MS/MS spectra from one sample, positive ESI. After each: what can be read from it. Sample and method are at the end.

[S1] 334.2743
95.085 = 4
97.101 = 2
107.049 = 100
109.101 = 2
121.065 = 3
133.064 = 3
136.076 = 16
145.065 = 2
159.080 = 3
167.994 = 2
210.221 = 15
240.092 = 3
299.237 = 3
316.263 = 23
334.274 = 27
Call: Formula C21H35NO2, ion [M+H]+. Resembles 4-[(E)-3-Hydroxy-8,10-dimethyl-2-(methylamino)dodec-6-enyl]phenol (CC(CC)CC(C)C=CCCC(O)C(Cc1ccc(O)cc1)NC) but not peak for peak; possibly an isomer. Chain isomers are possible. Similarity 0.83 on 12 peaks. RT 4.3 min.

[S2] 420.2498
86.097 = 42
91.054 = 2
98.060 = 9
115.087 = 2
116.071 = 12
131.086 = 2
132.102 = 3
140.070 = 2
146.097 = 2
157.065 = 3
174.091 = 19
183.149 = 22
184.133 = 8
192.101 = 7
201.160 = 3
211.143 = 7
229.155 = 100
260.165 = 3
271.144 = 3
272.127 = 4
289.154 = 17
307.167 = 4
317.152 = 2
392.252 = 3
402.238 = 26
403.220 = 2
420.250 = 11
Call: C22H34N3O5+; most likely C22H33N3O5 as [M+H]+. No structure assigned. RT 3.2 min.

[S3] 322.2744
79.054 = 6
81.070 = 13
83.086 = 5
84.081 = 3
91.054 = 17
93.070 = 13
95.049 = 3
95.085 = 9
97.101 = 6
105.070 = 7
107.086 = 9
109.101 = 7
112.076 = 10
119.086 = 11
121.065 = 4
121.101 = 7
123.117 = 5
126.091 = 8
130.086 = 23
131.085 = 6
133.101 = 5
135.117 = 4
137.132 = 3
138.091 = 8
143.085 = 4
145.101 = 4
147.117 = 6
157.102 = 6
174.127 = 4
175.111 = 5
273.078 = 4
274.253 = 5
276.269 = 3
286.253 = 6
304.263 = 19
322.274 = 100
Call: The ion is C20H36NO2+. RT 4.3 min.
Candidates for C20H35NO2 [M+H]+, with the chance of each: rosiptor, C=C1CCC2C(CN)C(C3(C)CCC(O)CC3CO)CCC12C, p=0.20; none of these, p=0.80

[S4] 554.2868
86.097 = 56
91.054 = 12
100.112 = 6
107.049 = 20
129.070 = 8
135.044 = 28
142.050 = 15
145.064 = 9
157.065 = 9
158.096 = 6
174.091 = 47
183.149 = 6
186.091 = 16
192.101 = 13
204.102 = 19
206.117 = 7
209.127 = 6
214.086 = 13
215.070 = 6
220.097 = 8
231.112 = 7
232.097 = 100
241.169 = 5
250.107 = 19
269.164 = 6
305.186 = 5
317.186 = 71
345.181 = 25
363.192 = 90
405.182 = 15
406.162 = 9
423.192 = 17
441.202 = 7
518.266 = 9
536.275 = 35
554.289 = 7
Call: C30H40N3O7+; most likely C30H39N3O7 as [M+H]+. No structure assigned. RT 3.6 min.

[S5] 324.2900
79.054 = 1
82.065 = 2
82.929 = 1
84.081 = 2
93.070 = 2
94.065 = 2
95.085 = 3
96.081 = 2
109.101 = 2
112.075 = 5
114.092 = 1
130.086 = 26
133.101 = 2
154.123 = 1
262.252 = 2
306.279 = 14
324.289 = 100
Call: The ion is C20H38NO2+. RT 4.2 min.

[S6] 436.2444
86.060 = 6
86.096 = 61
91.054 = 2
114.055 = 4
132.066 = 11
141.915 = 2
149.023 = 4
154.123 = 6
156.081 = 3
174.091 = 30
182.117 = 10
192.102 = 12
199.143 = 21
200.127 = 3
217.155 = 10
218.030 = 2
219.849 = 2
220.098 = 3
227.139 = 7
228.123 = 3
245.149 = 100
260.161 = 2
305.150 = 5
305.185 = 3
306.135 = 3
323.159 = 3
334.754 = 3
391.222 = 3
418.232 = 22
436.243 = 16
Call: C22H34N3O6+; most likely C22H33N3O6 as [M+H]+. No structure assigned. RT 3.0 min.

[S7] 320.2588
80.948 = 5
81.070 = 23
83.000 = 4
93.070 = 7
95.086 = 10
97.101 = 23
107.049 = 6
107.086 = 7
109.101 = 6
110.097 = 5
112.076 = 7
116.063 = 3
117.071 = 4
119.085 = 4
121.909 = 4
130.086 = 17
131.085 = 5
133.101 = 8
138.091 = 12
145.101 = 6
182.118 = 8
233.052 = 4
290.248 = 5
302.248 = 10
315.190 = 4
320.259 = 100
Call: The ion is C20H34NO2+. RT 4.1 min.

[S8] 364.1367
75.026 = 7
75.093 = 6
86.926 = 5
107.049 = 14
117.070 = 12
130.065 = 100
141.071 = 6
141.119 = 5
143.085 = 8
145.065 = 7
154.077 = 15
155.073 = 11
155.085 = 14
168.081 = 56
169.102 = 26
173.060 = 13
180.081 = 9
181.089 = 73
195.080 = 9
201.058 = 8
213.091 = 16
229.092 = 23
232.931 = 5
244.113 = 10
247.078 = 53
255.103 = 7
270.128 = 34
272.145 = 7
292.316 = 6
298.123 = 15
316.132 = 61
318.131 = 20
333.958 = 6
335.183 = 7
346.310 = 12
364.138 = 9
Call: C22H22NO2S+; most likely C22H21NO2S as [M+H]+. No structure assigned. RT 4.8 min.

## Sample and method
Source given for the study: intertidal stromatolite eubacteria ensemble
MS platform: Q Exactive
Preparation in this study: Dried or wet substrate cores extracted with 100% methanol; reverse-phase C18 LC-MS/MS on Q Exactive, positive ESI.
Sample metadata: material: stromatolite substrate core; extract: methanol (100%); method: C18 reverse phase, positive ESI, Q Exactive; setting: Middle of pool; core depth: top; time: day 1
Study: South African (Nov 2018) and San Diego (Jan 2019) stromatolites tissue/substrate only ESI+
